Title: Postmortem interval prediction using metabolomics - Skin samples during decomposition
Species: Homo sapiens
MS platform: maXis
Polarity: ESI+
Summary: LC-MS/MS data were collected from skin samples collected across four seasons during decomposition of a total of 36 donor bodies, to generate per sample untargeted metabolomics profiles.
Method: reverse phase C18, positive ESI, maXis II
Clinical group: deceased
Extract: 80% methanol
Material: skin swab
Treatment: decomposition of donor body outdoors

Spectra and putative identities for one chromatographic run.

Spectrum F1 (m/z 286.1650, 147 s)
strong (>30%): 172.061 [C7H10NO4+] 286.166 [precursor]
medium (5-30%): 173.064 240.158 [C13H22NO3+]
weak (<5%): 128.072 144.069 167.072 174.068 213.112 241.162
Call: Likely formula C14H23NO5 ([M+H]+, ion C14H24NO5+). Estimated probability 0.96.

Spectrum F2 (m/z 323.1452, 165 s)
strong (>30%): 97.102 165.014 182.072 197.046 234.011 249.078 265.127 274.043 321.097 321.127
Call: Unknown.

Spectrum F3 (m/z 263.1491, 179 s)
strong (>30%): 189.111 [C9H17O4+] 227.130 [C12H19O4+] 245.139 [C12H21O5+]
medium (5-30%): 97.102 [C7H13+] 125.096 [C8H13O+] 171.103 [C9H15O3+] 190.111 228.135 245.080 246.142
Call: Likely formula C12H22O6 ([M+H]+, ion C12H23O6+). Estimated probability 0.97.

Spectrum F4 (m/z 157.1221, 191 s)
strong (>30%): 139.113 [C9H15O+]
medium (5-30%): 95.087 [C7H11+] 97.107 110.103 121.098 140.150
Call: Likely formula C9H16O2 ([M+H]+, ion C9H17O2+). Estimated probability 0.95.
Candidates for C9H16O2 [M+H]+, with the chance of each: Delta-nonalactone, CCCCC1CCCC(=O)O1: 0.34; -Nonanolactone, CCCCCC1CCC(=O)O1: 0.11; 3-Methyl-4-octanolide, CCCCC1OC(=O)CC1C: 0.07; other: 0.48

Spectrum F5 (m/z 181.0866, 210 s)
strong (>30%): 105.035 [C7H5O+] 123.042 [C7H7O2+] 181.083
medium (5-30%): 85.098 99.049 106.020 106.040 141.061 155.061 163.076 [C10H11O2+]
Call: Likely formula C10H12O3 ([M+H]+, ion C10H13O3+). Estimated probability 0.96.
Candidates for C10H12O3 [M+H]+, with the chance of each: 3-hydroxypropyl benzoate, O=C(OCCCO)c1ccccc1: 0.42; 2-hydroxypropyl benzoate, CC(O)COC(=O)c1ccccc1: 0.12; 2-phenyl-1,3-dioxan-2-ol, OC1(c2ccccc2)OCCCO1: 0.05; other: 0.41

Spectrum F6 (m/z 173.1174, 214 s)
strong (>30%): 95.086 [C7H11+] 113.096 [C7H13O+] 137.095 [C9H13O+] 155.107 [C9H15O2+]
medium (5-30%): 91.052 109.104 114.105 119.084 [C9H11+] 150.019 173.117 [precursor]
Call: Likely formula C9H16O3 ([M+H]+, ion C9H17O3+). Estimated probability 0.90.

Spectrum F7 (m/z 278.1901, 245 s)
strong (>30%): 278.191 [precursor]
medium (5-30%): 105.071 [C8H9+] 191.087 [C15H11+] 233.132 [C18H17+]
weak (<5%): 91.054 [C7H7+] 117.070 [C9H9+] 179.085 [C14H11+] 205.098 218.108 234.137
Call: Composition C20H24N+; not identified further. Estimated probability 1.00.

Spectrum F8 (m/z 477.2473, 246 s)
strong (>30%): 163.075 [C10H11O2+] 239.128 [C13H19O4+]
medium (5-30%): 105.033 [C7H5O+] 117.091 [C6H13O2+] 164.079 240.131
weak (<5%): 118.093 123.043 241.131
Call: Composition C26H37O8+; not identified further. Likely class: Benzene and substituted derivatives. Estimated probability 0.99.

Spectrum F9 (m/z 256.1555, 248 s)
strong (>30%): 163.074 [C10H11O2+] 239.130 [C13H19O4+]
medium (5-30%): 105.035 [C7H5O+] 117.092 [C6H13O2+] 164.079 191.059 237.148 239.080
weak (<5%): 215.019 219.202
Call: Likely formula C13H18O4 ([M+NH4]+, ion C13H22NO4+). Likely class: Benzene and substituted derivatives. Estimated probability 0.95.

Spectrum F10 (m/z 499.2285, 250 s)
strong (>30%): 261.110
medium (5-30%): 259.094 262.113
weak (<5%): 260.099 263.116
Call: Composition C26H36NaO8+; not identified further. Estimated probability 0.94.

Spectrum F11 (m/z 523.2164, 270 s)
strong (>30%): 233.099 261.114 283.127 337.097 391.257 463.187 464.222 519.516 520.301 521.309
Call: Unknown.

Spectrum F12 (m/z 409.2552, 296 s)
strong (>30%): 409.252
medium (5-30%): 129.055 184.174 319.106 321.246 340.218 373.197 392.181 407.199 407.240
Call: Unassigned.

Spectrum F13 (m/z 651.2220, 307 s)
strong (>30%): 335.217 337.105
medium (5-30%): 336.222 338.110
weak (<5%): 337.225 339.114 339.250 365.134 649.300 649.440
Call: Composition C36H36NaO10+; not identified further. Estimated probability 0.98.

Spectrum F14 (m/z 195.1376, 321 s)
strong (>30%): 195.137 [precursor]
medium (5-30%): 81.070 [C6H9+] 93.068 95.091 107.084 [C8H11+] 131.086 [C10H11+] 133.099 135.115 [C10H15+] 149.132 [C11H17+] 177.127 [C12H17O+]
Call: Composition C12H19O2+; not identified further. Estimated probability 1.00.

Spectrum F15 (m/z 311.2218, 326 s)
strong (>30%): 149.062 [C9H9O2+] 293.212 [C18H29O3+]
medium (5-30%): 95.087 [C7H11+] 105.034 [C7H5O+] 275.205 294.217 311.220 [precursor]
weak (<5%): 189.108 265.217 [C17H29O2+] 295.224
Call: Likely formula C18H30O4 ([M+H]+, ion C18H31O4+). Estimated probability 0.84.

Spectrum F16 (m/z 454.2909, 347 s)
strong (>30%): 151.118 165.129 313.271 [C19H37O3+]
medium (5-30%): 148.071 205.058 230.118 [C14H16NO2+] 273.101 309.245 [C19H33O3+] 373.276 436.276
Call: Lipid: LPE 16:0 (C21H44NO7P, [M+H]+). The spectrum gives chain length, not branching or attachment site.

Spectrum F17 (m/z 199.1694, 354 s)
strong (>30%): 163.148 [C12H19+] 181.160 [C12H21O+] 199.171 [precursor]
medium (5-30%): 97.103 [C7H13+] 107.086 [C8H11+] 121.102 [C9H13+] 125.099 129.089 143.103 182.159
Call: Likely formula C12H22O2 ([M+H]+, ion C12H23O2+). Estimated probability 0.95.

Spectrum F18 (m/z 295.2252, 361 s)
strong (>30%): 179.142 [C12H19O+] 277.215 [C18H29O2+]
medium (5-30%): 93.071 [C7H9+] 99.081 [C6H11O+] 121.099 [C9H13+] 135.116 [C10H15+] 180.149 259.202 278.220 295.228 [precursor]
Call: C18H30O3, seen as [M+H]+: FA 18:3;O.

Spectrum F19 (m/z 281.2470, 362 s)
strong (>30%): 97.102 [C7H13+] 245.226 [C18H29+] 263.236 [C18H31O+]
medium (5-30%): 95.086 [C7H11+] 111.116 [C8H15+] 175.148 179.146 185.155 [C11H21O2+] 264.239 281.243
Call: Composition C18H33O2+; not identified further. Estimated probability 1.00.

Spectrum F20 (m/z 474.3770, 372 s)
strong (>30%): 236.150 [C10H22NO5+] 474.377 [precursor]
medium (5-30%): 121.063 [C8H9O+] 165.093 [C10H13O2+] 177.112 237.149 [C14H21O3+] 456.357 456.376 457.365
weak (<5%): 209.118 [C12H17O3+]
Call: lyso-DGTS or lyso-DGTA betaine lipid; LDGTS 16:0; C26H51NO6; [M+H]+.

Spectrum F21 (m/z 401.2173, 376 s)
strong (>30%): 169.013 [C7H5O5+] 187.024 [C7H7O6+] 215.018 [C8H7O7+] 271.081 [C12H15O7+]
medium (5-30%): 141.019 [C6H5O4+] 159.027 [C6H7O5+] 243.088 [C11H15O6+] 272.076 299.149 [C15H23O6+] 327.148
Call: Likely formula C20H32O8 ([M+H]+, ion C20H33O8+). Estimated probability 0.97.

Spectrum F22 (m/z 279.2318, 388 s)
strong (>30%): 233.226 [C17H29+] 279.234 [precursor]
medium (5-30%): 95.087 [C7H11+] 109.105 121.099 123.118 [C9H15+] 135.119 [C10H15+] 153.130 243.210 [C18H27+] 261.221 [C18H29O+]
Call: Composition C18H31O2+; not identified further. Estimated probability 1.00.

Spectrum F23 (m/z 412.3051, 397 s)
strong (>30%): 102.055 [C4H8NO2+] 130.051 [C5H8NO3+] 148.061 [C5H10NO4+] 412.304 [precursor]
medium (5-30%): 84.041 149.071 265.253 [C18H33O+] 393.285 394.227 394.298 [C23H40NO4+]
Call: Likely formula C23H41NO5 ([M+H]+, ion C23H42NO5+). Likely class: Carboxylic acids and derivatives. Estimated probability 0.99.

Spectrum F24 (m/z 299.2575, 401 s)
strong (>30%): 245.227 [C18H29+] 263.236 [C18H31O+] 281.245 [C18H33O2+] 299.258 [precursor]
medium (5-30%): 95.084 [C7H11+] 97.102 [C7H13+] 109.102 [C8H13+] 111.116 [C8H15+] 253.252 [C17H33O+] 264.239
Call: Composition C18H35O3+; not identified further. Estimated probability 1.00.

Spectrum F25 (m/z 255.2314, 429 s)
strong (>30%): 219.210 [C16H27+] 237.221 [C16H29O+]
medium (5-30%): 95.088 111.117 [C8H15+] 129.094 143.107 [C8H15O2+] 163.150 167.141 [C11H19O+] 238.227 255.230 [precursor]
Call: Composition C16H31O2+; not identified further. Estimated probability 1.00.
Candidates for C16H30O2 [M+H]+, with the chance of each: 5-hexadecanolide, CCCCCCCCCCCC1CCCC(=O)O1: 0.09; 5-Dodecyldihydro-2(3H)-furanone, CCCCCCCCCCCCC1CCC(=O)O1: 0.04; other: 0.87

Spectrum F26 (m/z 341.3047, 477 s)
strong (>30%): 247.244 [C18H31+] 265.252 [C18H33O+] 323.297 [C21H39O2+] 341.307 [precursor]
medium (5-30%): 109.103 [C8H13+] 121.100 [C9H13+] 135.122 163.077 265.204 266.258
Call: Composition C21H41O3+; not identified further. Likely class: Fatty Acyls. Estimated probability 1.00.

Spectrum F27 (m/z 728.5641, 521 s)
strong (>30%): 276.266 [C19H34N+] 548.503 [C35H66NO3+] 710.560 [C41H76NO8+] 711.558
medium (5-30%): 259.232 272.259 [C16H34NO2+] 277.268 530.484 549.506 712.571
Call: Lipid HexCer 35:2;O3 (C41H77NO9, [M+H]+); chains and positions are not fixed. Estimated probability 0.91.
